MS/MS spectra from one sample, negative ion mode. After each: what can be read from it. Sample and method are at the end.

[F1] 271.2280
Mz:75.937 | i:10;
Mz:116.996 | i:12;
Mz:160.051 | i:13;
Mz:225.222 | i:79 | id:C15H29O-;
Mz:271.228 | i:100 | id:precursor
Annotation: Composition C16H31O3-; not identified further. Likely class: Fatty Acyls. Elutes at 11.3 min. Energy setting: 35.

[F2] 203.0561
Mz:59.013 | i:88 | id:C2H3O2-;
Mz:97.065 | i:97 | id:C6H9O-;
Mz:123.045 | i:100 | id:C7H7O2-;
Mz:128.826 | i:61;
Mz:141.056 | i:66 | id:C7H9O3-;
Mz:173.839 | i:65;
Mz:185.046 | i:73 | id:C8H9O5-
Annotation: Ion C8H11O6-, likely [M-H]- of C8H12O6; structure open. Elutes at 4.1 min. Energy setting: 35.
Structure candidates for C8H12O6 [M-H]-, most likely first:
- pentane-1,3,5-tricarboxylic acid, O=C(O)CCC(CCC(=O)O)C(=O)O 11%
- 3-(carboxymethyl)-3-methylpentanedioic acid, CC(CC(=O)O)(CC(=O)O)CC(=O)O 5%
- 3-methylbutane-1,2,3-tricarboxylic acid, CC(C)(C(=O)O)C(CC(=O)O)C(=O)O 3%
- none of these 81%

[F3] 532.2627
Mz:78.112 | i:10;
Mz:101.059 | i:11;
Mz:128.035 | i:100 | id:C5H6NO3-;
Mz:154.875 | i:10;
Mz:155.082 | i:15 | id:C7H11N2O2-;
Mz:187.108 | i:31 | id:C8H15N2O3-;
Mz:199.072 | i:58 | id:C8H11N2O4-;
Mz:244.130 | i:30 | id:C10H18N3O4-;
Mz:292.082 | i:10 | id:C14H14NO6-;
Mz:312.003 | i:10;
Mz:483.520 | i:10;
Mz:488.237 | i:35;
Mz:532.263 | i:52 | id:precursor
Annotation: Ion C22H38N5O10-, likely [M-H]- of C22H39N5O10; structure open. Elutes at 5.2 min. Energy setting: 35.

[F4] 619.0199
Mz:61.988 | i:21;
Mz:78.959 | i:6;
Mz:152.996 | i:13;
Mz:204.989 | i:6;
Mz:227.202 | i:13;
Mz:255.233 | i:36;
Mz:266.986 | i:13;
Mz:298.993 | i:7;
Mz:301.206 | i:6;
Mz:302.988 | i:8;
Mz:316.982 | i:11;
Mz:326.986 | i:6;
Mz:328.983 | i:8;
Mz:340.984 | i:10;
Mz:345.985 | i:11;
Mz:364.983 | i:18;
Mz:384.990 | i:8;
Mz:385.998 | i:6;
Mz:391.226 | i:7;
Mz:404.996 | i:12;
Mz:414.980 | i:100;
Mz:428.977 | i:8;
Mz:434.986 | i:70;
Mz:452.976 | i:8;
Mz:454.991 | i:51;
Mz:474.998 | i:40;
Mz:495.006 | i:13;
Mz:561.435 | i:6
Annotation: Unknown. Elutes at 9.8 min. Energy setting: 35.

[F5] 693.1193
Mz:78.959 | i:43 | id:O3P-;
Mz:96.969 | i:14 | id:H2O4P-;
Mz:134.047 | i:6 | id:C5H4N5-;
Mz:150.980 | i:4 | id:C3H4O5P-;
Mz:211.001 | i:5 | id:C5H8O7P-;
Mz:346.056 | i:100
Annotation: Composition C20H27N10O14P2-; not identified further. Likely class: Purine nucleotides. Elutes at 1.2 min. Energy setting: 35.

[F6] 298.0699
Mz:61.894 | i:4;
Mz:61.967 | i:5;
Mz:78.959 | i:100 | id:O3P-;
Mz:95.020 | i:4;
Mz:96.969 | i:44 | id:H2O4P-;
Mz:149.983 | i:5;
Mz:149.990 | i:6;
Mz:150.005 | i:6;
Mz:214.759 | i:5;
Mz:244.077 | i:5;
Mz:298.069 | i:24 | id:precursor
Annotation: Ion C9H17NO8P-, likely [M-H]- of C9H18NO8P; structure open. Elutes at 3.7 min. Energy setting: 35.
Structure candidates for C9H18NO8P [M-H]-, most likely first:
- O=C(O)C1CCCN1CC(O)C(O)COP(=O)(O)O 27%
- Phosphopantothenic acid, CC(C)(COP(=O)(O)O)C(O)C(=O)NCCC(=O)O 20%
- none of these 53%

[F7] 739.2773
Mz:61.988 | i:19;
Mz:66.933 | i:15;
Mz:88.070 | i:13;
Mz:163.107 | i:13;
Mz:238.117 | i:21 | id:C9H17N3NaO3-;
Mz:319.005 | i:16;
Mz:411.150 | i:17;
Mz:590.375 | i:14;
Mz:739.276 | i:100 | id:precursor
Annotation: Composition C29H44N6NaO15-; not identified further. Another ion of the same compound would help confirm this. Elutes at 5.2 min. Energy setting: 35.

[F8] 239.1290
Mz:50.052 | i:8;
Mz:101.060 | i:13 | id:C5H9O2-;
Mz:102.957 | i:74;
Mz:103.087 | i:7;
Mz:108.125 | i:8;
Mz:109.065 | i:9 | id:C7H9O-;
Mz:118.914 | i:8;
Mz:139.040 | i:23 | id:C7H7O3-;
Mz:154.063 | i:25 | id:C8H10O3-•;
Mz:195.139 | i:100 | id:C12H19O2-
Annotation: Composition C13H19O4-; not identified further. Elutes at 9.6 min. Energy setting: 35.
Structure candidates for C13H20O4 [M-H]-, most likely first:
- CC(C)CC(=O)C1=C(O)C(CC(C)C)OC1=O 10%
- none of these 90%

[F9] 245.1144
Mz:98.024 | i:21 | id:C4H4NO2-;
Mz:100.933 | i:21;
Mz:128.964 | i:27;
Mz:145.098 | i:100 | id:C6H13N2O2-;
Mz:155.119 | i:14 | id:C8H15N2O-;
Mz:156.959 | i:7;
Mz:172.954 | i:5;
Mz:183.114 | i:37 | id:C9H15N2O2-;
Mz:227.103 | i:14 | id:C10H15N2O4-
Annotation: Ion C10H17N2O5-, likely [M-H]- of C10H18N2O5; structure open. Likely class: Carboxylic acids and derivatives. Elutes at 1.1 min. Energy setting: 35.
Structure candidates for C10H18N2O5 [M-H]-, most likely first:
- 6-amino-2-(3-carboxypropanoylamino)hexanoic acid, NCCCCC(NC(=O)CCC(=O)O)C(=O)O 35%
- none of these 65%

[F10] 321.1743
Mz:80.965 | i:100 | id:HO3S-;
Mz:321.174 | i:17 | id:precursor
Annotation: Composition C15H29O5S-; not identified further. Likely class: Fatty Acyls. Elutes at 10.7 min. Energy setting: 35.

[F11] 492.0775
Mz:78.959 | i:62 | id:O3P-;
Mz:96.969 | i:19 | id:H2O4P-;
Mz:134.047 | i:7 | id:C5H4N5-;
Mz:346.056 | i:100 | id:C10H13N5O7P-
Annotation: Ion C15H19N5O12P-, likely [M-H]- of C15H20N5O12P; structure open. Likely class: Purine nucleotides. Elutes at 1.1 min. Energy setting: 35.
Structure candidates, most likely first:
- Nc1ncnc2c1ncn2C1OC(COP(=O)(O)OC(=O)C(O)C(O)C(O)C=O)C(O)C1O as [M-H]- (in silico) 16%
- Nc1ncnc2c1ncn2C1OC(COP(=O)(O)OC2OC(C(=O)O)C(O)C2O)C(O)C1O as [M-H]- (in silico) 5%
- Adenylosuccinate, Nc1ncnc2c1ncn2C1OC(COP(=O)(O)OC(=O)CCC(=O)O)C(O)C1O as [M+HCOO]- 4%
- none of these 75%

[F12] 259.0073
Mz:58.959 | i:13;
Mz:67.018 | i:7 | id:C4H3O-;
Mz:70.980 | i:5;
Mz:70.987 | i:5;
Mz:78.959 | i:20;
Mz:85.029 | i:21 | id:C4H5O2-;
Mz:87.008 | i:70 | id:C3H3O3-;
Mz:102.948 | i:53;
Mz:111.009 | i:100 | id:C5H3O3-;
Mz:114.953 | i:5;
Mz:126.988 | i:7 | id:CH3O7-;
Mz:127.001 | i:10 | id:C3H4NaO4-;
Mz:129.019 | i:6 | id:C5H5O4-;
Mz:146.938 | i:29;
Mz:173.009 | i:6 | id:C6H5O6-;
Mz:191.020 | i:45 | id:C6H7O7-;
Mz:195.851 | i:5;
Mz:220.845 | i:5;
Mz:221.842 | i:18;
Mz:223.839 | i:15
Annotation: Composition C7H8NaO9-; not identified further. Likely class: Carboxylic acids and derivatives. Another ion of the same compound would help confirm this. Elutes at 1.6 min. Energy setting: 35.

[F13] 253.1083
Mz:62.005 | i:6;
Mz:88.898 | i:6;
Mz:164.084 | i:9;
Mz:193.087 | i:17 | id:C11H13O3-;
Mz:221.082 | i:100 | id:C12H13O4-;
Mz:232.984 | i:10
Annotation: Composition C13H17O5-; not identified further. Elutes at 9.0 min. Energy setting: 35.

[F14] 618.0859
Mz:78.959 | i:60 | id:O3P-;
Mz:96.969 | i:28 | id:H2O4P-;
Mz:120.969 | i:11 | id:C2H2O4P-;
Mz:134.047 | i:10;
Mz:150.980 | i:5 | id:C3H4O5P-;
Mz:158.925 | i:6;
Mz:271.022 | i:100 | id:C7H12O9P-;
Mz:346.056 | i:77;
Mz:408.012 | i:5;
Mz:618.086 | i:24 | id:precursor
Annotation: Composition C17H26N5O16P2-; not identified further. Likely class: Purine nucleotides. Elutes at 0.9 min. Energy setting: 35.

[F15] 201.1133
Mz:116.928 | i:20;
Mz:125.873 | i:20;
Mz:139.112 | i:100 | id:C9H15O-;
Mz:183.102 | i:43 | id:C10H15O3-;
Mz:198.772 | i:19;
Mz:201.113 | i:68 | id:precursor
Annotation: Ion C10H17O4-, likely [M-H]- of C10H18O4; structure open. Likely class: Fatty Acyls. Elutes at 8.8 min. Energy setting: 35.

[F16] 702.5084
Mz:78.959 | i:6 | id:O3P-;
Mz:140.011 | i:6 | id:C2H7NO4P-;
Mz:196.038 | i:5 | id:C5H11NO5P-;
Mz:227.202 | i:69 | id:C14H27O2-;
Mz:253.217 | i:56 | id:C16H29O2-;
Mz:255.233 | i:40 | id:C16H31O2-;
Mz:267.233 | i:100 | id:C17H31O2-;
Mz:269.249 | i:22 | id:C17H33O2-;
Mz:295.264 | i:25 | id:C19H35O2-;
Mz:702.508 | i:58 | id:precursor
Annotation: [M-H]- of PE 33:1, C38H74NO8P (rule-based lipid annotation). Sum composition; the individual chains are not resolved. Elutes at 11.5 min. Energy setting: 35.

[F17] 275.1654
Mz:231.175 | i:100 | id:C16H23O-;
Mz:275.165 | i:91 | id:precursor
Annotation: Ion C17H23O3-, likely [M-H]- of C17H24O3; structure open. Elutes at 10.0 min. Energy setting: 35.
Structure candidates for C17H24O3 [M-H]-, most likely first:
- 3,5-Di-tert-butyl-4-hydroxycinnamic acid, (E)-, CC(C)(C)c1cc(C=CC(=O)O)cc(C(C)(C)C)c1O 13%
- none of these 87%

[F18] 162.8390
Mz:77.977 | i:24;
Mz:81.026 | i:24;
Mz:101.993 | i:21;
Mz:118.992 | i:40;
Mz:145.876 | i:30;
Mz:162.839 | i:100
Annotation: No confident match or formula. Elutes at 7.5 min. Energy setting: 35.

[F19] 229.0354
Mz:95.050 | i:29 | id:C6H7O-;
Mz:97.066 | i:100 | id:C6H9O-;
Mz:132.981 | i:17;
Mz:138.964 | i:30;
Mz:141.055 | i:58 | id:C7H9O3-;
Mz:154.960 | i:20;
Mz:155.911 | i:16;
Mz:182.955 | i:41;
Mz:205.101 | i:15
Annotation: Ion C9H9O7-, likely [M-H]- of C9H10O7; structure open. Elutes at 2.6 min. Energy setting: 35.
Structure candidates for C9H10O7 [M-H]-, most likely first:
- O=C(O)C=C1CC(=O)OC1(O)CCC(=O)O 9%
- 3-(3-carboxypropanoyl)-5-oxooxolane-2-carboxylic acid, O=C(O)CCC(=O)C1CC(=O)OC1C(=O)O 7%
- 7-oxabicyclo[2.2.1]heptane-2,3,5-tricarboxylic acid, O=C(O)C1CC2OC1C(C(=O)O)C2C(=O)O 4%
- none of these 80%

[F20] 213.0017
Mz:57.034 | i:15 | id:C3H5O-;
Mz:73.029 | i:57 | id:C3H5O2-;
Mz:78.880 | i:8;
Mz:101.024 | i:100 | id:C4H5O3-;
Mz:107.119 | i:8;
Mz:110.113 | i:8;
Mz:111.020 | i:25;
Mz:144.163 | i:8;
Mz:145.014 | i:70 | id:C5H5O5-;
Mz:148.847 | i:8;
Mz:166.996 | i:95 | id:C5H4NaO5-
Annotation: Composition C6H6NaO7-; not identified further. Another ion of the same compound would help confirm this. Elutes at 1.1 min. Energy setting: 35.

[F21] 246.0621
Mz:61.891 | i:23;
Mz:61.988 | i:28;
Mz:98.024 | i:100 | id:C4H4NO2-;
Mz:102.056 | i:35 | id:C4H8NO2-;
Mz:128.035 | i:72 | id:C5H6NO3-;
Mz:134.988 | i:34;
Mz:146.045 | i:42 | id:C5H8NO4-;
Mz:178.978 | i:35;
Mz:237.045 | i:25
Annotation: Composition C9H12NO7-; not identified further. Likely class: Carboxylic acids and derivatives. Elutes at 3.2 min. Energy setting: 35.

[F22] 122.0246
Mz:61.988 | i:20;
Mz:78.035 | i:67 | id:C5H4N-;
Mz:91.984 | i:16;
Mz:94.030 | i:35 | id:C5H4NO-;
Mz:99.013 | i:15;
Mz:122.024 | i:100 | id:precursor
Annotation: Composition C6H4NO2-; not identified further. Elutes at 1.4 min. Energy setting: 35.

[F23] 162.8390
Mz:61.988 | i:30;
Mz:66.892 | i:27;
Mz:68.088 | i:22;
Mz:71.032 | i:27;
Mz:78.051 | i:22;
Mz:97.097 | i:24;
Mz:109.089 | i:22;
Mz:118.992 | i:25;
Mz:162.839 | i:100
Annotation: Not annotated. Elutes at 2.1 min. Energy setting: 35.

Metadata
Organism or sample type: Vibrio cholerae
Instrument: Thermo Fusion Orbitrap
Material: bacterial cells
Strain: N16961 background
Method: rp neg
Genotype: wild type
Sample metadata: sample source: Bacterial origin
Dataset: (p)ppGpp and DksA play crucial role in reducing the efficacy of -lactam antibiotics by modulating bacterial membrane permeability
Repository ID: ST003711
